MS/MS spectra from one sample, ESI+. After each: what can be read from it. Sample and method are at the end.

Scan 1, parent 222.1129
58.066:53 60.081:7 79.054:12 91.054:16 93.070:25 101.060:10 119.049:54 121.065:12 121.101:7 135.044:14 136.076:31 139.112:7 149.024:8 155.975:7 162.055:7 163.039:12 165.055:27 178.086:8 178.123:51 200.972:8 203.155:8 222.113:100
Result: The ion is C12H16NO3+. (p = 1.00). Retention time: 1.3 min.
Fragment ions: 222.113 C12H16NO3+ (precursor) | 178.123 C11H16NO+ (loss of CO2) | 178.086 C10H12NO2+ (loss of C2H4O) | 165.055 C9H9O3+ (loss of C3H7N) | 163.039 C9H7O3+ (loss of C3H9N) | 162.055 C9H8NO2+ (loss of C3H8O) | 149.024 C8H5O3+ (loss of C4H11N) | 139.112 C9H15O+ (loss of C3HNO2) | 136.076 C8H10NO+ (loss of C4H6O2) | 135.044 C8H7O2+ (loss of C4H9NO) | 121.065 C8H9O+ (loss of C4H7NO2) | 119.049 C8H7O+ (loss of C4H9NO2) | 101.060 C5H9O2+ (loss of C7H7NO) | 93.070 C7H9+ (loss of C5H7NO3) | 91.054 C7H7+ (loss of C5H9NO3) | 79.054 C6H7+ (loss of C6H9NO3) | 60.081 C3H10N+ (loss of C9H6O3) | 58.066 C3H8N+ (loss of C9H8O3)
Possible structures for C12H16NO3 [M]+ (probability): C[N+](C)(C)CC(=O)c1ccc(C(=O)O)cc1 (in silico), p=0.13 | something else, p=0.87

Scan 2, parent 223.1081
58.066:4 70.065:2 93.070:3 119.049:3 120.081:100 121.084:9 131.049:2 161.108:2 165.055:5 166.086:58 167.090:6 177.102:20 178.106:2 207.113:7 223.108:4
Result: Putatively Glycyl-L-phenylalanine (C11H14N2O3, [M+H]+): NCC(=O)NC(Cc1ccccc1)C(=O)O. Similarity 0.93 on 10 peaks. Retention time: 0.9 min.
Fragment ions: 223.108 C11H15N2O3+ (precursor) | 177.102 C10H13N2O+ (loss of CH2O2) | 166.086 C9H12NO2+ (*NC(Cc1ccccc1)C(=O)O) | 165.055 C9H9O3+ (loss of C2H6N2) | 131.049 C9H7O+ (loss of C2H8N2O2) | 120.081 C8H10N+ phenylalanine immonium | 119.049 C8H7O+ (loss of C3H8N2O2) | 93.070 C7H9+ (*Cc1ccccc1) | 58.066 C3H8N+ (loss of C8H7NO3)

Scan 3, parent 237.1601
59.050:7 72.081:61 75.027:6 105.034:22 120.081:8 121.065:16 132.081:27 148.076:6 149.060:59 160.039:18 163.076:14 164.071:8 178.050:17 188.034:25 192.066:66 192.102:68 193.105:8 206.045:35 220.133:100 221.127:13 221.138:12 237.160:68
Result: The ion is C13H21N2O2+. (p = 0.99). Retention time: 0.9 min.
Fragment ions: 237.160 C13H21N2O2+ (precursor) | 220.133 C13H18NO2+ (loss of NH3) | 192.102 C11H14NO2+ (loss of C2H7N) | 164.071 C9H10NO2+ (loss of C4H11N) | 163.076 C10H11O2+ (loss of C3H10N2) | 149.060 C9H9O2+ (loss of C4H12N2) | 148.076 C9H10NO+ (loss of C4H11NO) | 132.081 C9H10N+ (loss of C4H11NO2) | 121.065 C8H9O+ (loss of C5H12N2O) | 120.081 C8H10N+ (loss of C5H11NO2) | 105.034 C7H5O+ (loss of C6H16N2O) | 72.081 C4H10N+ (loss of C9H11NO2) | 59.050 C3H7O+ (loss of C10H14N2O)
Possible structures for C13H20N2O2 [M+H]+ (probability): N-(4-aminobutyl)-3-(2-hydroxyphenyl)propanamide, NCCCCNC(=O)CCc1ccccc1O, p=0.13 | N-(4-aminobutyl)-3-(4-hydroxyphenyl)propanimidic acid, NCCCCNC(=O)CCc1ccc(O)cc1, p=0.05 | NCCCCNC(=O)C(O)Cc1ccccc1 (in silico), p=0.03 | something else, p=0.79

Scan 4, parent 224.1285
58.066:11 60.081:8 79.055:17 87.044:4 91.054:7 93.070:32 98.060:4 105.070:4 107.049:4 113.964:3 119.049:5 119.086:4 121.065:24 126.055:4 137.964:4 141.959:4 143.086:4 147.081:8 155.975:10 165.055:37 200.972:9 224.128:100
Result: The ion is C12H18NO3+. (p = 1.00). Retention time: 1.5 min.
Fragment ions: 224.128 C12H18NO3+ (precursor) | 165.055 C9H9O3+ (loss of C3H9N) | 147.081 C10H11O+ (loss of C2H7NO2) | 143.086 C11H11+ (loss of CH7NO3) | 126.055 C6H8NO2+ (loss of C6H10O) | 121.065 C8H9O+ (loss of C4H9NO2) | 119.086 C9H11+ (loss of C3H7NO3) | 119.049 C8H7O+ (loss of C4H11NO2) | 107.049 C7H7O+ (loss of C5H11NO2) | 105.070 C8H9+ (loss of C4H9NO3) | 98.060 C5H8NO+ (loss of C7H10O2) | 93.070 C7H9+ (loss of C5H9NO3) | 91.054 C7H7+ (loss of C5H11NO3) | 87.044 C4H7O2+ (loss of C8H11NO) | 79.055 C6H7+ (loss of C6H11NO3) | 60.081 C3H10N+ (loss of C9H8O3) | 58.066 C3H8N+ (loss of C9H10O3)

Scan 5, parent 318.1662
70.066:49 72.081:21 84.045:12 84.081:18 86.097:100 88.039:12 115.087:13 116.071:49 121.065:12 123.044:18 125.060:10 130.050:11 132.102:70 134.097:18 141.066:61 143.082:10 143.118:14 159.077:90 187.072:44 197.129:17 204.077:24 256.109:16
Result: C13H24N3O6+; most likely C13H23N3O6 as [M+H]+. No structure assigned. (p = 0.94). Retention time: 0.9 min.
Fragment ions: 204.077 C10H10N3O2+ (loss of C3H14O4) | 197.129 C10H17N2O2+ (loss of C3H7NO4) | 187.072 C7H11N2O4+ (loss of C6H13NO2) | 159.077 C6H11N2O3+ (loss of C7H13NO3) | 143.118 C7H15N2O+ (loss of C6H9NO5) | 143.082 C6H11N2O2+ (loss of C7H13NO4) | 141.066 C6H9N2O2+ (loss of C7H15NO4) | 134.097 C9H12N+ (loss of C4H12N2O6) | 132.102 C6H14NO2+ (loss of C7H10N2O4) | 130.050 C5H8NO3+ (loss of C8H16N2O3) | 125.060 C7H9O2+ (loss of C6H15N3O4) | 123.044 C7H7O2+ (loss of C6H17N3O4) | 121.065 C8H9O+ (loss of C5H15N3O5) | 116.071 C5H10NO2+ | 115.087 C5H11N2O+ | 88.039 C3H6NO2+ | 86.097 C5H12N+ | 84.081 C5H10N+ | 84.045 C4H6NO+ | 72.081 C4H10N+ | 70.066 C4H8N+
Possible structures for C13H23N3O6 [M+H]+ (probability): Glu-Gly-Ile, CCC(C)C(NC(=O)CNC(=O)C(N)CCC(=O)O)C(=O)O, p=0.09 | Glu-Gly-Leu, CC(C)CC(NC(=O)CNC(=O)C(N)CCC(=O)O)C(=O)O, p=0.04 | Gly-Glu-Ile, CCC(C)C(NC(=O)C(CCC(=O)O)NC(=O)CN)C(=O)O, p=0.04 | Gly-Glu-Leu, CC(C)CC(NC(=O)C(CCC(=O)O)NC(=O)CN)C(=O)O, p=0.03 | something else, p=0.80

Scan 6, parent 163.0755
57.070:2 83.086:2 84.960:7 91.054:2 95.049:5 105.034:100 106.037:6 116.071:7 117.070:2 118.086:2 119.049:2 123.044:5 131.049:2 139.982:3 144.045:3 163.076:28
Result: The ion is C10H11O2+. (p = 1.00). Retention time: 1.3 min.
Fragment ions: 163.076 C10H11O2+ (precursor) | 123.044 C7H7O2+ (loss of C3H4) | 105.034 C7H5O+ (loss of C3H6O) | 95.049 C6H7O+ (loss of C4H4O)
Possible structures for C10H10O2 [M+H]+ (probability): Benzoylacetone, CC(=O)CC(=O)c1ccccc1, p=0.48 | Allyl benzoate, C=CCOC(=O)c1ccccc1, p=0.10 | something else, p=0.42

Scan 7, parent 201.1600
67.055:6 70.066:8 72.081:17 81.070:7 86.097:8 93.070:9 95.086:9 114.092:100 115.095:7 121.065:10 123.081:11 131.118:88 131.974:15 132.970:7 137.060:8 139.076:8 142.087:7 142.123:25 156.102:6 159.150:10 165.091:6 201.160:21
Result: C10H21N2O2+; most likely C10H20N2O2 as [M+H]+. No structure assigned. (p = 0.92). Retention time: 1.5 min.
Fragment ions: 201.160 C10H21N2O2+ (precursor) | 159.150 C8H19N2O+ (loss of C2H2O) | 156.102 C8H14NO2+ (loss of C2H7N) | 142.123 C8H16NO+ (loss of C2H5NO) | 142.087 C7H12NO2+ (loss of C3H9N) | 131.118 C6H15N2O+ (loss of C4H6O) | 123.081 C8H11O+ (loss of C2H10N2O) | 114.092 C6H12NO+ (loss of C4H9NO) | 95.086 C7H11+ (loss of C3H10N2O2) | 93.070 C7H9+ (loss of C3H12N2O2) | 86.097 C5H12N+ (loss of C5H9NO2) | 81.070 C6H9+ (loss of C4H12N2O2) | 72.081 C4H10N+ (loss of C6H11NO2) | 70.066 C4H8N+ (loss of C6H13NO2) | 67.055 C5H7+ (loss of C5H14N2O2)
Possible structures for C10H20N2O2 [M+H]+ (probability): N-(4-acetamidobutyl)butanamide, CCCC(=O)NCCCCNC(C)=O (in silico), p=0.09 | CC(=O)NCCCCNC(=O)C(C)C (in silico), p=0.03 | something else, p=0.88

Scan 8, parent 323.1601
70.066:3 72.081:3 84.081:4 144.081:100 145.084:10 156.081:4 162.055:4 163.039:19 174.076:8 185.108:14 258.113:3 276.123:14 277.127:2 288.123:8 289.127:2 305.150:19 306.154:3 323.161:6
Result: C16H23N2O5+; most likely C16H22N2O5 as [M+H]+. No structure assigned. (p = 0.94). Retention time: 1.1 min.
Fragment ions: 323.161 C16H23N2O5+ (precursor) | 305.150 C16H21N2O4+ (loss of H2O) | 288.123 C16H18NO4+ (loss of H2O + NH3) | 276.123 C15H18NO4+ (loss of CH5NO) | 185.108 C12H13N2+ (loss of C4H10O5) | 174.076 C7H12NO4+ (loss of C9H11NO) | 163.039 C9H7O3+ (loss of C7H16N2O2) | 162.055 C9H8NO2+ (loss of C7H15NO3) | 144.081 C10H10N+ (loss of C6H13NO5) | 84.081 C5H10N+
Possible structures for C16H22N2O5 [M+H]+ (probability): OCC1OC(O)C(NCCc2c[nH]c3ccccc23)C(O)C1O (in silico), p=0.09 | O=CC(NCCc1c[nH]c2ccccc12)C(O)C(O)C(O)CO (in silico), p=0.03 | OCC1OC(NCCc2c[nH]c3ccccc23)C(O)C(O)C1O (in silico), p=0.03 | something else, p=0.85

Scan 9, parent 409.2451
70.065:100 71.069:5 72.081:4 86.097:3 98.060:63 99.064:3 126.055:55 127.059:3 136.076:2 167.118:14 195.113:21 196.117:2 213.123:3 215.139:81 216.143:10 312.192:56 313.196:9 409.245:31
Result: C20H33N4O5+; most likely C20H32N4O5 as [M+H]+. No structure assigned. Likely class: Polypeptides. (p = 1.00). Retention time: 1.2 min.
Fragment ions: 409.245 C20H33N4O5+ (precursor) | 312.192 C15H26N3O4+ (loss of C5H7NO) | 215.139 C10H19N2O3+ (loss of C10H14N2O2) | 195.113 C10H15N2O2+ | 167.118 C9H15N2O+ | 126.055 C6H8NO2+ | 98.060 C5H8NO+ | 70.065 C4H8N+
Possible structures for C20H32N4O5 [M+H]+ (probability): CC(C)C(NC(=O)C1CCCN1C(=O)C1CCCN1C(=O)C1CCCN1)C(=O)O (in silico), p=0.22 | something else, p=0.78

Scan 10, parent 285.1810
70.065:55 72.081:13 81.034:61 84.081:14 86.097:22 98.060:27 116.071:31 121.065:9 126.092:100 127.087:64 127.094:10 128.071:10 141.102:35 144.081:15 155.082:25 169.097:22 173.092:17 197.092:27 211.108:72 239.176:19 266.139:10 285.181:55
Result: Tentative composition C14H25N2O4+. (p = 0.89). Retention time: 1.0 min.
Fragment ions: 285.181 C14H25N2O4+ (precursor) | 239.176 C13H23N2O2+ (loss of CH2O2) | 211.108 C10H15N2O3+ (loss of C4H10O) | 197.092 C9H13N2O3+ (loss of C5H12O) | 173.092 C7H13N2O3+ (loss of C7H12O) | 169.097 C8H13N2O2+ (loss of C6H12O2) | 155.082 C7H11N2O2+ (loss of C7H14O2) | 144.081 C10H10N+ (loss of C4H15NO4) | 141.102 C7H13N2O+ (loss of C7H12O3) | 128.071 C6H10NO2+ (loss of C8H15NO2) | 127.087 C6H11N2O+ (loss of C8H14O3) | 126.092 C7H12NO+ (loss of C7H13NO3) | 121.065 C8H9O+ (loss of C6H16N2O3) | 116.071 C5H10NO2+ (loss of C9H15NO2) | 98.060 C5H8NO+ (loss of C9H17NO3) | 86.097 C5H12N+ (loss of C9H13NO4) | 84.081 C5H10N+ | 81.034 C5H5O+ | 72.081 C4H10N+ | 70.065 C4H8N+

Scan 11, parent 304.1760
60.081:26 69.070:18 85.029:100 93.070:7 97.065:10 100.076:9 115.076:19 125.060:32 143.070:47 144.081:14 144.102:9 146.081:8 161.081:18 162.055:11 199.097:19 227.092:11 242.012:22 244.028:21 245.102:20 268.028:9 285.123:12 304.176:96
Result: [M+H]+ of CAR 7:1;O2, C14H25NO6 (rule-based lipid annotation). Retention time: 1.2 min.
Fragment ions: 304.176 C14H26NO6+ (precursor) | 245.102 C11H17O6+ (loss of C3H9N) | 227.092 C11H15O5+ (loss of C3H11NO) | 199.097 C10H15O4+ (loss of C4H11NO2) | 162.055 C9H8NO2+ (loss of C5H18O4) | 161.081 C7H13O4+ (loss of C7H13NO2) | 146.081 C6H12NO3+ (loss of C8H14O3) | 144.102 C7H14NO2+ (loss of C7H12O4) | 144.081 C10H10N+ (loss of C4H16O6) | 143.070 C7H11O3+ (loss of C7H15NO3) | 125.060 C7H9O2+ (loss of C7H17NO4) | 115.076 C6H11O2+ (loss of C8H15NO4) | 100.076 C5H10NO+ | 97.065 C6H9O+ | 93.070 C7H9+ | 85.029 C4H5O2+ | 69.070 C5H9+ | 60.081 C3H10N+

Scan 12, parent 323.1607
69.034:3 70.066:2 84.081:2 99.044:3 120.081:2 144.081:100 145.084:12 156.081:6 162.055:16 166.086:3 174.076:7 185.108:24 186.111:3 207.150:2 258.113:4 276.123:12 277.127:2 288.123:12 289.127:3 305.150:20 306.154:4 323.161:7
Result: C16H23N2O5+; most likely C16H22N2O5 as [M+H]+. No structure assigned. (p = 0.98). Retention time: 1.3 min.
Fragment ions: 323.161 C16H23N2O5+ (precursor) | 305.150 C16H21N2O4+ (loss of H2O) | 288.123 C16H18NO4+ (loss of H2O + NH3) | 276.123 C15H18NO4+ (loss of CH5NO) | 185.108 C12H13N2+ (loss of C4H10O5) | 174.076 C7H12NO4+ (loss of C9H11NO) | 162.055 C9H8NO2+ (loss of C7H15NO3) | 156.081 C11H10N+ (loss of C5H13NO5) | 144.081 C10H10N+ (loss of C6H13NO5)

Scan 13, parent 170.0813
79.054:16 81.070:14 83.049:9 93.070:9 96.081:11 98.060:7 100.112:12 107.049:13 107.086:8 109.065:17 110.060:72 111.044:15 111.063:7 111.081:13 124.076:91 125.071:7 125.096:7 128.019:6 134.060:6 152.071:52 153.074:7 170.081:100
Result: The ion is C8H12NO3+. (p = 0.99). Retention time: 0.8 min.
Fragment ions: 170.081 C8H12NO3+ (precursor) | 152.071 C8H10NO2+ (loss of H2O) | 134.060 C8H8NO+ (loss of 2 H2O) | 124.076 C7H10NO+ (loss of CH2O2) | 111.081 C7H11O+ (loss of CHNO2) | 111.044 C6H7O2+ (loss of C2H5NO) | 110.060 C6H8NO+ (loss of C2H4O2) | 109.065 C7H9O+ (loss of CH3NO2) | 107.049 C7H7O+ (loss of CH5NO2) | 98.060 C5H8NO+ (loss of C3H4O2) | 96.081 C6H10N+ (loss of C2H2O3) | 93.070 C7H9+ (loss of CH3NO3) | 83.049 C5H7O+ (loss of C3H5NO2) | 81.070 C6H9+ (loss of C2H3NO3) | 79.054 C6H7+ (loss of C2H5NO3)

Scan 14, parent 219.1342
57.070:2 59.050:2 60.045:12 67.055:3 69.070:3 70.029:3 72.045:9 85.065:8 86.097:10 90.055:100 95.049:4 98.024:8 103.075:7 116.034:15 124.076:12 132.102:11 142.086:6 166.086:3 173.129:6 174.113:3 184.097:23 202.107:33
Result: C9H19N2O4+; most likely C9H18N2O4 as [M+H]+. No structure assigned. Likely class: Carboxylic acids and derivatives. (p = 0.96). Retention time: 0.5 min.
Fragment ions: 202.107 C9H16NO4+ (loss of NH3) | 184.097 C9H14NO3+ (loss of H2O + NH3) | 173.129 C8H17N2O2+ (loss of CH2O2) | 142.086 C7H12NO2+ (loss of C2H7NO2) | 132.102 C6H14NO2+ (loss of C3H5NO2) | 124.076 C7H10NO+ (loss of C2H9NO3) | 116.034 C4H6NO3+ (loss of C5H13NO) | 103.075 C5H11O2+ (loss of C4H8N2O2) | 98.024 C4H4NO2+ (loss of C5H15NO2) | 90.055 C3H8NO2+ (loss of C6H11NO2) | 86.097 C5H12N+ (loss of C4H7NO4) | 85.065 C5H9O+ (loss of C4H10N2O3) | 72.045 C3H6NO+ (loss of C6H13NO3) | 60.045 C2H6NO+ (loss of C7H13NO3)
Possible structures for C9H18N2O4 [M+H]+ (probability): Pantothenamide, CC(C)(CO)C(O)C(=O)NCCC(N)=O, p=0.47 | CC(C)(CN)C(O)C(=O)NCCC(=O)O, p=0.04 | something else, p=0.49

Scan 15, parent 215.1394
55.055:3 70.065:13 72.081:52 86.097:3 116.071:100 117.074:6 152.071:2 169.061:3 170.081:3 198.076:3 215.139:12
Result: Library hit: Valylproline; C10H18N2O3; [M+H]+; CC(C)C(N)C(=O)N1CCCC1C(=O)O. (Carboxylic acids and derivatives). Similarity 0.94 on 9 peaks. Retention time: 0.6 min.
Fragment ions: 215.139 C10H19N2O3+ (precursor) | 170.081 C8H12NO3+ (loss of C2H7N) | 152.071 C8H10NO2+ (loss of C2H9NO) | 116.071 C5H10NO2+ (*N1CCCC1C(=O)O) | 86.097 C5H12N+ (loss of C5H7NO3) | 72.081 C4H10N+ valine immonium | 70.065 C4H8N+ pyrrolinium (proline/pyrrolidine immonium) | 55.055 C4H7+ (loss of C6H12N2O3)

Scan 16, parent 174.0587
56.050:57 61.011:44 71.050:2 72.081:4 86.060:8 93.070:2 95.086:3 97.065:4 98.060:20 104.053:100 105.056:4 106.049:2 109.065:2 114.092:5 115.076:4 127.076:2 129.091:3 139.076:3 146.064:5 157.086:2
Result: The ion is C7H12NO2S+. Likely class: Carboxylic acids and derivatives. (p = 1.00). Retention time: 1.1 min.
Fragment ions: 146.064 C6H12NOS+ (loss of CO) | 114.092 C6H12NO+ (loss of COS) | 104.053 C4H10NS+ (loss of C3H2O2) | 98.060 C5H8NO+ (loss of C2H4OS) | 97.065 C6H9O+ (loss of CH3NOS) | 86.060 C4H8NO+ (loss of C3H4OS) | 72.081 C4H10N+ (loss of C3H2O2S) | 61.011 C2H5S+ (loss of C5H7NO2) | 56.050 C3H6N+ (loss of C4H6O2S)

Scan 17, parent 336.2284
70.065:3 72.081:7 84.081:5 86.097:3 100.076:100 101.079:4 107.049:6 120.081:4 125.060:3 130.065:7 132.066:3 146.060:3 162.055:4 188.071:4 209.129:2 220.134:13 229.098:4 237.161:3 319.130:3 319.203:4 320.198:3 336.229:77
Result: Tentative composition C18H30N3O3+. (p = 0.72). Retention time: 1.2 min.
Fragment ions: 336.229 C18H30N3O3+ (precursor) | 319.203 C18H27N2O3+ (loss of NH3) | 220.134 C13H18NO2+ (loss of C5H12N2O) | 130.065 C9H8N+ | 107.049 C7H7O+ | 100.076 C5H10NO+ | 84.081 C5H10N+ | 72.081 C4H10N+

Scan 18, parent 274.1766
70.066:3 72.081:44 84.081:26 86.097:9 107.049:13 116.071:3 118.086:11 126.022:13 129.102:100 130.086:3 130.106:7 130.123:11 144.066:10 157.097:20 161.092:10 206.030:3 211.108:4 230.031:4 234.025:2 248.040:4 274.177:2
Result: C12H24N3O4+; most likely C12H23N3O4 as [M+H]+. No structure assigned. (p = 0.95). Retention time: 0.8 min.
Fragment ions: 274.177 C12H24N3O4+ (precursor) | 161.092 C6H13N2O3+ (loss of C6H11NO) | 157.097 C7H13N2O2+ (loss of C5H11NO2) | 144.066 C6H10NO3+ (loss of C6H14N2O) | 130.123 C7H16NO+ (loss of C5H8N2O3) | 129.102 C6H13N2O+ (loss of C6H11NO3) | 118.086 C5H12NO2+ (loss of C7H12N2O2) | 107.049 C7H7O+ (loss of C5H17N3O3) | 86.097 C5H12N+ (loss of C7H12N2O4) | 84.081 C5H10N+ (loss of C7H14N2O4) | 72.081 C4H10N+
Possible structures for C12H23N3O4 [M+H]+ (probability): Gly-Val-Val, CC(C)C(NC(=O)C(NC(=O)CN)C(C)C)C(=O)O, p=0.45 | Val-Gly-Val, CC(C)C(N)C(=O)NCC(=O)NC(C(=O)O)C(C)C, p=0.05 | something else, p=0.50

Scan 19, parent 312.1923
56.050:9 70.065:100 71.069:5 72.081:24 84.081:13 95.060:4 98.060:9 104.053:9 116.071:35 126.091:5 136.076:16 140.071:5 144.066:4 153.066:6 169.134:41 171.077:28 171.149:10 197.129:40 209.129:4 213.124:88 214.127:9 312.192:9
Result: Tentative: Val-pro-pro (C15H25N3O4, [M+H]+), CC(C)C(N)C(=O)N1CCCC1C(=O)N1CCCC1C(=O)O, or a close isomer. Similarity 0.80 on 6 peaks. Retention time: 0.9 min.
Fragment ions: 312.192 C15H26N3O4+ (precursor) | 213.124 C10H17N2O3+ (loss of C5H9NO) | 197.129 C10H17N2O2+ (loss of C5H9NO2) | 169.134 C9H17N2O+ (loss of C6H9NO3) | 116.071 C5H10NO2+ (loss of C10H16N2O2) | 72.081 C4H10N+ | 70.065 C4H8N+

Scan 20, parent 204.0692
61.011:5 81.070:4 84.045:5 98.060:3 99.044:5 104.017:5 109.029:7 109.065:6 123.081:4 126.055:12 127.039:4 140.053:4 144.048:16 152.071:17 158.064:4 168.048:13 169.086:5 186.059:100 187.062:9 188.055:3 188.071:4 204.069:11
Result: The ion is C8H14NO3S+. (p = 0.96). Retention time: 1.4 min.
Fragment ions: 204.069 C8H14NO3S+ (precursor) | 186.059 C8H12NO2S+ (loss of H2O) | 168.048 C8H10NOS+ (loss of 2 H2O) | 158.064 C7H12NOS+ (loss of CH2O2) | 152.071 C8H10NO2+ (loss of H4OS) | 144.048 C6H10NOS+ (loss of C2H4O2) | 126.055 C6H8NO2+ (loss of C2H6OS) | 109.065 C7H9O+ (loss of CH5NO2S) | 109.029 C6H5O2+ (loss of C2H9NOS) | 104.017 C3H6NOS+ (loss of C5H8O2) | 99.044 C5H7O2+ (loss of C3H7NOS) | 84.045 C4H6NO+ (loss of C4H8O2S) | 61.011 C2H5S+ (loss of C6H9NO3)

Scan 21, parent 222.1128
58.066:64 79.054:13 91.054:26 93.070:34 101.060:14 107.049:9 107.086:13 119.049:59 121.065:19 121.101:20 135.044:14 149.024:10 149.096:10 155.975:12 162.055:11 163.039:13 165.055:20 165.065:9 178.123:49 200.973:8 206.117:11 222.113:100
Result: The ion is C12H16NO3+. (p = 1.00). Retention time: 1.5 min.
Fragment ions: 222.113 C12H16NO3+ (precursor) | 178.123 C11H16NO+ (loss of CO2) | 165.055 C9H9O3+ (loss of C3H7N) | 163.039 C9H7O3+ (loss of C3H9N) | 162.055 C9H8NO2+ (loss of C3H8O) | 149.096 C10H13O+ (loss of C2H3NO2) | 149.024 C8H5O3+ (loss of C4H11N) | 135.044 C8H7O2+ (loss of C4H9NO) | 121.065 C8H9O+ (loss of C4H7NO2) | 119.049 C8H7O+ (loss of C4H9NO2) | 107.086 C8H11+ (loss of C4H5NO3) | 107.049 C7H7O+ (loss of C5H9NO2) | 101.060 C5H9O2+ (loss of C7H7NO) | 93.070 C7H9+ (loss of C5H7NO3) | 91.054 C7H7+ (loss of C5H9NO3) | 79.054 C6H7+ (loss of C6H9NO3) | 58.066 C3H8N+ (loss of C9H8O3)

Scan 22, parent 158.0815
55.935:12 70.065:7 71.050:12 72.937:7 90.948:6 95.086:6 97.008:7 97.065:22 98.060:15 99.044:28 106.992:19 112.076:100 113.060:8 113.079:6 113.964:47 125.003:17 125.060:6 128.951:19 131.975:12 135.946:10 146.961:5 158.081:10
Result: C7H12NO3+; most likely C7H11NO3 as [M+H]+. No structure assigned. (p = 0.92). Retention time: 0.8 min.
Fragment ions: 158.081 C7H12NO3+ (precursor) | 113.060 C6H9O2+ (loss of CH3NO) | 112.076 C6H10NO+ (loss of CH2O2) | 99.044 C5H7O2+ (loss of C2H5NO) | 98.060 C5H8NO+ (loss of C2H4O2) | 97.065 C6H9O+ (loss of CH3NO2) | 71.050 C4H7O+ (loss of C3H5NO2) | 70.065 C4H8N+ (loss of C3H4O3)

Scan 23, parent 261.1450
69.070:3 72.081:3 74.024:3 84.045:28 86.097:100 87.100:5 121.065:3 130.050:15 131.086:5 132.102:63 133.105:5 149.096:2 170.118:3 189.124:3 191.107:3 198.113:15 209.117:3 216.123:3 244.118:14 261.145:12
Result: Level 2: gamma-Glutamylleucine | C11H20N2O5 | [M+H]+ | CC(C)CC(N=C(O)CCC(N)C(=O)O)C(=O)O A positional isomer or stereoisomer could give the same spectrum. Belongs to Carboxylic acids and derivatives. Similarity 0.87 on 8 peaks. Retention time: 0.9 min.
Fragment ions: 261.145 C11H21N2O5+ (precursor) | 244.118 C11H18NO5+ (loss of NH3) | 198.113 C10H16NO3+ (loss of CH5NO2) | 170.118 C9H16NO2+ (loss of C2H5NO3) | 132.102 C6H14NO2+ (loss of C5H7NO3) | 130.050 C5H8NO3+ (loss of C6H13NO2) | 86.097 C5H12N+ (loss of C6H9NO5) | 84.045 C4H6NO+ (loss of C7H15NO4)

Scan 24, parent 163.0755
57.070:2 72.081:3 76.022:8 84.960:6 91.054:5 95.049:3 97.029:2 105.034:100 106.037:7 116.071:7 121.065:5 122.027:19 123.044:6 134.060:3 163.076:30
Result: The ion is C10H11O2+. May be an in-source fragment. (p = 1.00). Retention time: 1.1 min.
Fragment ions: 163.076 C10H11O2+ (precursor) | 123.044 C7H7O2+ (loss of C3H4) | 121.065 C8H9O+ (loss of C2H2O) | 105.034 C7H5O+ (loss of C3H6O) | 91.054 C7H7+ (loss of C3H4O2)

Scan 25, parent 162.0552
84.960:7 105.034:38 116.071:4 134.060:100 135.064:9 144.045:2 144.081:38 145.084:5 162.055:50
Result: The ion is C9H8NO2+. (p = 1.00). Retention time: 1.0 min.
Fragment ions: 162.055 C9H8NO2+ (precursor) | 134.060 C8H8NO+ (loss of CO) | 105.034 C7H5O+ (loss of C2H3NO)

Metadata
Species: Mus musculus
Mass spectrometer: Q Exactive
Study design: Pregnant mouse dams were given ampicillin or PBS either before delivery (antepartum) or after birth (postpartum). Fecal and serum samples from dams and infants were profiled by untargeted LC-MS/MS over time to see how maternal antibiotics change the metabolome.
Material: feces
Method: C18 positive mode DDA Q Exactive
Study: Maternal Infant Mouse Antibiotics
Repository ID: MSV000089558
